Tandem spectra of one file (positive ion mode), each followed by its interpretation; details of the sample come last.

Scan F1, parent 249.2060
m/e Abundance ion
79.054 14 C6H7+
95.049 24 C6H7O+
97.101 20 C7H13+
99.044 25 C5H7O2+
107.049 18
109.065 16 C7H9O+
115.112 100 C7H15O+
117.091 78 C6H13O2+
123.044 30
127.039 9
133.101 9 C10H13+
135.044 86
137.060 12
143.086 9
151.076 15
157.101 14
161.096 9
171.081 10
173.154 85 C10H21O2+ (C3H8O2 lost)
175.076 12
175.112 13
185.096 17
189.091 24
189.127 10
203.107 37
217.086 13
231.102 38
231.137 12
Likely formula C13H28O4 ([M+H]+, ion C13H29O4+). It comes off at 7.7 min.

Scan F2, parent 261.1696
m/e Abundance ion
81.070 4
83.049 2
91.054 13 C7H7+
93.070 4 C7H9+
95.049 3
105.070 7 C8H9+
107.086 6 C8H11+
109.101 9 C8H13+
113.060 2
117.070 4
119.086 7 C9H11+
123.117 4 C9H15+
133.101 100 C10H13+
135.117 3
137.096 3
143.086 8 C11H11+
151.112 42 C10H15O+
153.128 3
161.096 39 C11H13O+
179.107 99 C11H15O2+ (C2H10O3 lost)
183.138 9 C11H19O2+ (C2H6O3 lost)
193.122 3
194.126 5
197.117 9 C11H17O3+ (C2H8O2 lost)
211.133 27 C12H19O3+ (CH6O2 lost)
215.127 7 C11H19O4+ (C2H6O lost)
229.143 5 C12H21O4+ (CH4O lost)
243.159 2
Likely formula C13H24O5 ([M+H]+, ion C13H25O5+). It comes off at 7.7 min.

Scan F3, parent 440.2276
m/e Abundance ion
229.123 33 C15H17O2+
243.138 36 C16H19O2+
253.123 37
257.117 33
257.154 38 C17H21O2+
267.138 48
285.149 56
295.133 32 C19H19O3+
299.128 43
299.164 36 C19H23O3+
303.159 38 C18H23O4+
313.106 33
313.144 65 C19H21O4+
317.175 35 C19H25O4+
327.159 68 C20H23O4+
331.154 50 C19H23O5+
341.138 40 C20H21O5+ (C2H13NO3 lost)
345.133 42 C19H21O6+ (C3H13NO2 lost)
345.170 82 C20H25O5+ (C2H9NO3 lost)
359.148 33 C20H23O6+ (C2H11NO2 lost)
363.143 51
363.180 37 C20H27O6+ (C2H7NO2 lost)
373.165 100 C21H25O6+ (CH9NO2 lost)
377.200 35
391.129 57
391.181 93
405.193 91
423.208 62
Likely formula C22H30O8 ([M+NH4]+, ion C22H34NO8+). It comes off at 7.7 min.

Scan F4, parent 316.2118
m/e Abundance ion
93.070 14 C7H9+
95.049 8 C6H7O+
109.065 39 C7H9O+
109.101 9 C8H13+
123.080 20 C8H11O+
127.075 10 C7H11O2+
133.101 9 C10H13+
155.107 30 C9H15O2+
161.096 9 C11H13O+
161.133 14 C12H17+
165.091 19 C10H13O2+
175.112 11
177.091 15
185.132 23 C14H17+
189.127 13 C13H17O+
193.123 9
203.143 55 C14H19O+
213.128 9 C15H17O+
221.120 10
221.154 60 C14H21O2+ (C2H9NO3 lost)
231.138 86 C15H19O2+ (CH11NO3 lost)
235.170 10 C15H23O2+ (CH7NO3 lost)
249.149 100 C15H21O3+ (CH9NO2 lost)
263.164 40 C16H23O3+ (2 H2O + NH3 lost)
267.123 14
267.159 54 C15H23O4+ (CH7NO lost)
281.175 43 C16H25O4+ (H2O + NH3 lost)
299.186 22 C16H27O5+ (NH3 lost)
Ion formula C16H30NO5+; adduct and structure open. It comes off at 7.8 min.

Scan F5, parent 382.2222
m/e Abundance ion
171.116 18 C13H15+
187.111 19 C13H15O+
217.123 20 C14H17O2+
227.107 21
241.123 21
245.117 21
245.154 18 C16H21O2+
259.134 22
259.169 19 C17H23O2+
269.154 24 C18H21O2+
273.113 22
273.151 20
287.128 33 C17H19O4+ (C3H13NO2 lost)
287.164 41 C18H23O3+ (C2H9NO3 lost)
301.180 39 C19H25O3+ (CH7NO3 lost)
305.139 40 C17H21O5+ (C3H11NO lost)
305.176 20 C18H25O4+ (C2H7NO2 lost)
315.123 24
315.159 37 C19H23O4+ (CH9NO2 lost)
319.154 28 C18H23O5+ (C2H9NO lost)
319.191 34 C19H27O4+ (CH5NO2 lost)
329.175 33 C20H25O4+ (2 H2O + NH3 lost)
333.134 48
333.170 29 C19H25O5+ (CH7NO lost)
347.148 37
347.186 100 C20H27O5+ (H2O + NH3 lost)
365.159 58
365.197 64 C20H29O6+ (NH3 lost)
Likely formula C20H28O6 ([M+NH4]+, ion C20H32NO6+). It comes off at 7.8 min.

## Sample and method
Source given for the study: environmental samples
Preparation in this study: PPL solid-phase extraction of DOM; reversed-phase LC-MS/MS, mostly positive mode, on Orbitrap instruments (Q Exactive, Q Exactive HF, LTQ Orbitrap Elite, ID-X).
Sample metadata: material: algae extract 15% in marine DOM; method: laboratory 1; extract: PPL solid-phase extraction
Dataset: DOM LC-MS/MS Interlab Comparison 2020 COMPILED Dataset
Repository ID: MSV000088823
